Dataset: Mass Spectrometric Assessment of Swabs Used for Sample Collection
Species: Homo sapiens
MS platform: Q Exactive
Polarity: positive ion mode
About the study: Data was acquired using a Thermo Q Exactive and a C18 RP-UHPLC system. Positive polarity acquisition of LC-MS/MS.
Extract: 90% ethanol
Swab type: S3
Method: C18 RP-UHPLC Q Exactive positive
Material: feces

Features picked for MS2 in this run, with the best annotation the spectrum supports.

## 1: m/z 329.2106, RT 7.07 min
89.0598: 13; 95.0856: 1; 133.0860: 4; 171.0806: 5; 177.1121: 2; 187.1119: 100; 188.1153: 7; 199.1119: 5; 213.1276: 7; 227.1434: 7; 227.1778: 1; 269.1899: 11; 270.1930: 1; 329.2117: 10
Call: Ion C21H29O3+, likely [M+H]+ of C21H28O3; structure open.
Fragment ions: 329.2117 C21H29O3+ precursor; 269.1899 C19H25O+ (C2H4O2 lost); 227.1434 C16H19O+ (C5H10O2 lost); 213.1276 C15H17O+ (C6H12O2 lost); 199.1119 C14H15O+ (C7H14O2 lost); 187.1119 C13H15O+ (C8H14O2 lost); 171.0806 C12H11O+ (C9H18O2 lost)
Structure candidates for C21H28O3 [M+H]+, most likely first: 0.49 methyl 7-oxodehydroabietate, COC(=O)C1(C)CCCC2(C)c3ccc(C(C)C)cc3C(=O)CC12; 0.14 COC(=O)C1(C)CCCC2(C)c3cc(O)c(C(C)C)cc3C=CC12; 0.06 C=C(C)c1cc(O)cc2c1CCC1C(C)(C(=O)OC)CCCC21C; 0.31 other

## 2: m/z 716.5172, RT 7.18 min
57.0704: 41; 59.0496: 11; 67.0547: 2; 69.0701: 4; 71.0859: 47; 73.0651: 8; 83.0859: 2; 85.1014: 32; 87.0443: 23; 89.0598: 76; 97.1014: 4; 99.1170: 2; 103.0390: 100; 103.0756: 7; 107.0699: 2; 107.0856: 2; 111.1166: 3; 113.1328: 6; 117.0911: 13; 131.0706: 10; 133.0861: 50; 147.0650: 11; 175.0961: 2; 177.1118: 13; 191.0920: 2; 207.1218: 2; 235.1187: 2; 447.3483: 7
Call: Ion C35H74NO13+, likely [M+NH4]+ of C35H70O13; structure open.
Fragment ions: 177.1118 C8H17O4+; 147.0650 C6H11O4+; 133.0861 C6H13O3+; 131.0706 C6H11O3+; 117.0911 C6H13O2+; 113.1328 C8H17+; 103.0756 C5H11O2+; 103.0390 C4H7O3+; 89.0598 C4H9O2+; 87.0443 C4H7O2+; 85.1014 C6H13+; 73.0651 C4H9O+; 71.0859 C5H11+; 59.0496 C3H7O+; 57.0704 C4H9+
Structure candidates for C35H70O13 [M+NH4]+, most likely first: 0.49 CCCCCCCCCCCCCOCCOCCOCCOCCOCCOCCOCCOCCOCCOCCOCC(=O)O; 0.51 other

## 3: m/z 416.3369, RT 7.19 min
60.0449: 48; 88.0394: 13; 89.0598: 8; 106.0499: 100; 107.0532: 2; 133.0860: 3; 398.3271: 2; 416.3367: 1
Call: Ion C23H46NO5+, likely [M+H]+ of C23H45NO5; structure open.
Fragment ions: 416.3367 C23H46NO5+ precursor; 106.0499 C3H8NO3+; 88.0394 C3H6NO2+; 60.0449 C2H6NO+
Structure candidates for C23H45NO5 [M+H]+, most likely first: 0.19 CCCCCCCCCCCCCCCCCCC(O)C(=O)NC(CO)C(=O)O (in silico); 0.05 CCCCCCCCCCCCCCCCCC(O)CC(=O)NC(CO)C(=O)O (in silico); 0.76 other

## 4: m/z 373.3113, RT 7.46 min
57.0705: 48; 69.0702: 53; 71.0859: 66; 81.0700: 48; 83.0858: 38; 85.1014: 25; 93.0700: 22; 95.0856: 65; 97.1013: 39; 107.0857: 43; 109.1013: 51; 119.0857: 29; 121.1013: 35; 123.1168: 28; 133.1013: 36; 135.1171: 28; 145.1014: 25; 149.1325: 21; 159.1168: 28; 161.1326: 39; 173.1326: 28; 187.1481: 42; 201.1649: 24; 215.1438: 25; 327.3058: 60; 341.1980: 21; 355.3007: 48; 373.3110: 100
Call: Tentative composition C25H41O2+.
Fragment ions: 373.3110 C25H41O2+ precursor; 355.3007 C25H39O+ (H2O lost); 327.3058 C24H39+ (CH2O2 lost); 215.1438 C15H19O+ (C10H22O lost); 201.1649 C15H21+ (C10H20O2 lost); 187.1481 C14H19+ (C11H22O2 lost); 173.1326 C13H17+; 161.1326 C12H17+; 159.1168 C12H15+; 149.1325 C11H17+; 145.1014 C11H13+; 135.1171 C10H15+; 133.1013 C10H13+; 123.1168 C9H15+; 119.0857 C9H11+; 109.1013 C8H13+; 107.0857 C8H11+; 97.1013 C7H13+; 95.0856 C7H11+; 93.0700 C7H9+; 85.1014 C6H13+; 83.0858 C6H11+; 81.0700 C6H9+; 71.0859 C5H11+; 69.0702 C5H9+; 57.0705 C4H9+

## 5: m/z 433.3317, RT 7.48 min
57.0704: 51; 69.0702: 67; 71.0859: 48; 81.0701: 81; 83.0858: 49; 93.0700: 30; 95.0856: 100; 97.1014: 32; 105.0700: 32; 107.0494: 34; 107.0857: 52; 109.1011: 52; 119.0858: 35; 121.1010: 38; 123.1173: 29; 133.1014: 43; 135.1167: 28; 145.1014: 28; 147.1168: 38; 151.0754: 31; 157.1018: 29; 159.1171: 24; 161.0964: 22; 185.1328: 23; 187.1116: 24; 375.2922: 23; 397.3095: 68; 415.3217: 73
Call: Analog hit: cholestan-6-oxo-3,5-diol (LMST01010126) | CC(C)CCCC(C)C1CCC2C3CC(=O)C4(O)CC(O)CCC4(C)C3CCC12C | [M+H-H2O]+ | delta +31.9898 | +O2. (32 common, 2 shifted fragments) Ion formula C27H45O4+. Likely change: two more oxygens. Treat the relationship as a lead only.
Fragment ions: 415.3217 C27H43O3+ (H2O lost); 397.3095 C27H41O2+ (2 H2O lost); 185.1328 C14H17+; 159.1171 C12H15+; 157.1018 C12H13+; 151.0754 C9H11O2+; 147.1168 C11H15+; 145.1014 C11H13+; 135.1167 C10H15+; 133.1014 C10H13+; 123.1173 C9H15+; 119.0858 C9H11+; 109.1011 C8H13+; 107.0857 C8H11+; 105.0700 C8H9+; 97.1014 C7H13+; 95.0856 C7H11+; 93.0700 C7H9+; 83.0858 C6H11+; 81.0701 C6H9+; 71.0859 C5H11+; 69.0702 C5H9+; 57.0704 C4H9+

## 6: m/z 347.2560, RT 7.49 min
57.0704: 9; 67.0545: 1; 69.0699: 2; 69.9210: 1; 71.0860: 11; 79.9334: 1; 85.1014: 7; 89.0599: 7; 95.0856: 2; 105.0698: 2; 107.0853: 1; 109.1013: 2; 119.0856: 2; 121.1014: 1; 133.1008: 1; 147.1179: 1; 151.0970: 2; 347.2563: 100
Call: Composition C20H36NaO3+; not identified further. This ion alone may not settle the call.
Fragment ions: 347.2563 C20H36NaO3+ precursor; 147.1179 C11H15+; 133.1008 C10H13+; 119.0856 C9H11+; 109.1013 C8H13+; 107.0853 C8H11+; 105.0698 C8H9+; 95.0856 C7H11+; 85.1014 C6H13+; 71.0860 C5H11+; 69.0699 C5H9+; 67.0545 C5H7+; 57.0704 C4H9+

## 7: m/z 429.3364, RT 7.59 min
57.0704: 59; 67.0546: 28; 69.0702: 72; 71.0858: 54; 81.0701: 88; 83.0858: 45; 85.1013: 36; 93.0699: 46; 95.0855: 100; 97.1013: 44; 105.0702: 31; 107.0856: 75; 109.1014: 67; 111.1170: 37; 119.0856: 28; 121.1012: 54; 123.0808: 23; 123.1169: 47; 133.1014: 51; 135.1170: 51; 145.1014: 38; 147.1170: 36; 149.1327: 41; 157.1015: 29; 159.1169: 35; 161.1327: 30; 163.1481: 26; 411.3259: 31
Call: Level 3: C28H44O3 | [M+H]+ | Ergosterol peroxide or isomer | CC(C)C(C)C=CC(C)C1CCC2C1(C)CCC1C23C=CC2(CC(O)CCC12C)OO3.
Fragment ions: 411.3259 C28H43O2+ (H2O lost); 163.1481 C12H19+; 161.1327 C12H17+; 159.1169 C12H15+; 157.1015 C12H13+; 149.1327 C11H17+; 147.1170 C11H15+; 145.1014 C11H13+; 135.1170 C10H15+; 133.1014 C10H13+; 123.1169 C9H15+; 119.0856 C9H11+; 109.1014 C8H13+; 107.0856 C8H11+; 105.0702 C8H9+; 97.1013 C7H13+; 95.0855 C7H11+; 93.0699 C7H9+; 83.0858 C6H11+; 81.0701 C6H9+; 69.0702 C5H9+; 67.0546 C5H7+; 57.0704 C4H9+

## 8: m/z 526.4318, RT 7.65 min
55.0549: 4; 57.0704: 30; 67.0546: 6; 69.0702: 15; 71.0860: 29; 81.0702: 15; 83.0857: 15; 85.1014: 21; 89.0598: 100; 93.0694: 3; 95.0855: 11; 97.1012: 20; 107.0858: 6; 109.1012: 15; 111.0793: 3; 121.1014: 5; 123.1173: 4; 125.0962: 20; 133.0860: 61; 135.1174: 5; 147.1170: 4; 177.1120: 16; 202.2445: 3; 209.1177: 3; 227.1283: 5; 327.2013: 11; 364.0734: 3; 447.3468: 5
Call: Ion C27H60NO8+, likely [M+NH4]+ of C27H56O8; structure open.
Fragment ions: 327.2013 C14H31O8+ (C13H29N lost); 227.1283 C12H19O4+; 135.1174 C10H15+; 123.1173 C9H15+; 109.1012 C8H13+; 107.0858 C8H11+; 97.1012 C7H13+; 95.0855 C7H11+; 85.1014 C6H13+; 83.0857 C6H11+; 81.0702 C6H9+; 71.0860 C5H11+; 69.0702 C5H9+; 67.0546 C5H7+; 57.0704 C4H9+
Structure candidates for C27H56O8 [M+NH4]+, most likely first: 0.30 CCCCCCCCCCCCCOCCOCCOCCOCCOCCOCCOCCO; 0.06 CC(C)CCCCCCCCCCOCCOCCOCCOCCOCCOCCOCCO; 0.64 other

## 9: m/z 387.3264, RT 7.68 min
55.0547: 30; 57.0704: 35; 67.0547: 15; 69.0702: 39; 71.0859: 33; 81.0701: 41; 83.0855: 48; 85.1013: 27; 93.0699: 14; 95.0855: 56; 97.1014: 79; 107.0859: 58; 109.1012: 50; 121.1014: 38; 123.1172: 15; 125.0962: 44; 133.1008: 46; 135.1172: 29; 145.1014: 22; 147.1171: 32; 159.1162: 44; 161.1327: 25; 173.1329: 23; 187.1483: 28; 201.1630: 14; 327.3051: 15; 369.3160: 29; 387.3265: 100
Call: Tentative composition C26H43O2+.
Fragment ions: 387.3265 C26H43O2+ precursor; 369.3160 C26H41O+ (H2O lost); 327.3051 C24H39+ (C2H4O2 lost); 201.1630 C15H21+ (C11H22O2 lost); 187.1483 C14H19+; 173.1329 C13H17+; 161.1327 C12H17+; 159.1162 C12H15+; 147.1171 C11H15+; 145.1014 C11H13+; 135.1172 C10H15+; 133.1008 C10H13+; 123.1172 C9H15+; 109.1012 C8H13+; 107.0859 C8H11+; 97.1014 C7H13+; 95.0855 C7H11+; 93.0699 C7H9+; 85.1013 C6H13+; 83.0855 C6H11+; 81.0701 C6H9+; 71.0859 C5H11+; 69.0702 C5H9+; 67.0547 C5H7+; 57.0704 C4H9+; 55.0547 C4H7+

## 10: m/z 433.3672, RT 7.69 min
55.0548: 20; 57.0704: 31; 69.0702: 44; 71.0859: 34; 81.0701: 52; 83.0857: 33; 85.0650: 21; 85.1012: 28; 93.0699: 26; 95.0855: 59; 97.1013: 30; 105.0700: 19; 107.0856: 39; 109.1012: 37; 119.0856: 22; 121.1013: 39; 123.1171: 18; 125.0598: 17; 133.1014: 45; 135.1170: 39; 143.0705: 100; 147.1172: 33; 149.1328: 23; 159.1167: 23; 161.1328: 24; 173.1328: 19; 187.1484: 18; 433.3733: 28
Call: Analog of Cholestan-3-One (CC(C)CCCC(C)C1CCC2C3CCC4CC(=O)CCC4(C)C3CCC12C); mass difference +46.0055, +CH2O2. 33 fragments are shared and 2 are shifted. Likely C28H48O3, observed as [M+H]+. The link is tentative.
Fragment ions: 433.3733 C28H49O3+ precursor; 187.1484 C14H19+; 173.1328 C13H17+; 161.1328 C12H17+; 159.1167 C12H15+; 149.1328 C11H17+; 147.1172 C11H15+; 135.1170 C10H15+; 133.1014 C10H13+; 125.0598 C7H9O2+; 123.1171 C9H15+; 119.0856 C9H11+; 109.1012 C8H13+; 107.0856 C8H11+; 105.0700 C8H9+; 97.1013 C7H13+; 95.0855 C7H11+; 93.0699 C7H9+; 85.1012 C6H13+; 83.0857 C6H11+; 81.0701 C6H9+; 71.0859 C5H11+; 69.0702 C5H9+; 57.0704 C4H9+; 55.0548 C4H7+

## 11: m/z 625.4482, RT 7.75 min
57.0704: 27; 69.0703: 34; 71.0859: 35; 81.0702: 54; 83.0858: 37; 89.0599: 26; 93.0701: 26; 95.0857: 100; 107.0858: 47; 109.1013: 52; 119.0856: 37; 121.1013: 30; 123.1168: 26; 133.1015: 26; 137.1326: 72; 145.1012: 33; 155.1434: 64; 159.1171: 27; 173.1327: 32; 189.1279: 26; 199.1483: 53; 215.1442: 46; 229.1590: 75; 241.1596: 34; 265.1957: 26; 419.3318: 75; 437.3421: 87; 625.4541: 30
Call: Composition C39H61O6+; not identified further.
Fragment ions: 625.4541 C39H61O6+ precursor; 437.3421 C30H45O2+ (C9H16O4 lost); 419.3318 C30H43O+; 265.1957 C20H25+; 241.1596 C17H21O+; 229.1590 C16H21O+; 215.1442 C15H19O+; 199.1483 C15H19+; 189.1279 C13H17O+; 173.1327 C13H17+; 159.1171 C12H15+; 155.1434 C10H19O+; 145.1012 C11H13+; 137.1326 C10H17+; 133.1015 C10H13+; 123.1168 C9H15+; 119.0856 C9H11+; 109.1013 C8H13+; 107.0858 C8H11+; 95.0857 C7H11+; 93.0701 C7H9+; 83.0858 C6H11+; 81.0702 C6H9+; 71.0859 C5H11+; 69.0703 C5H9+; 57.0704 C4H9+

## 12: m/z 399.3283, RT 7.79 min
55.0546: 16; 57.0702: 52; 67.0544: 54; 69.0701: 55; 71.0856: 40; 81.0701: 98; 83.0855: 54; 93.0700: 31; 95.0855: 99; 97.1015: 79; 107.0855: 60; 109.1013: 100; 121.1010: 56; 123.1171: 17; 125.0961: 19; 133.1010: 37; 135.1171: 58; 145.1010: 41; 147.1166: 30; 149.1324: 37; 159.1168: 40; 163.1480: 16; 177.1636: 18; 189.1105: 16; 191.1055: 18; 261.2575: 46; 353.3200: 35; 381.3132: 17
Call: Composition C27H43O2+; not identified further.
Fragment ions: 353.3200 C26H41+ (CH2O2 lost); 261.2575 C19H33+ (C8H10O2 lost); 177.1636 C13H21+; 163.1480 C12H19+; 159.1168 C12H15+; 149.1324 C11H17+; 147.1166 C11H15+; 145.1010 C11H13+; 135.1171 C10H15+; 133.1010 C10H13+; 123.1171 C9H15+; 109.1013 C8H13+; 107.0855 C8H11+; 97.1015 C7H13+; 95.0855 C7H11+; 93.0700 C7H9+; 83.0855 C6H11+; 81.0701 C6H9+; 71.0856 C5H11+; 69.0701 C5H9+; 67.0544 C5H7+; 57.0702 C4H9+; 55.0546 C4H7+
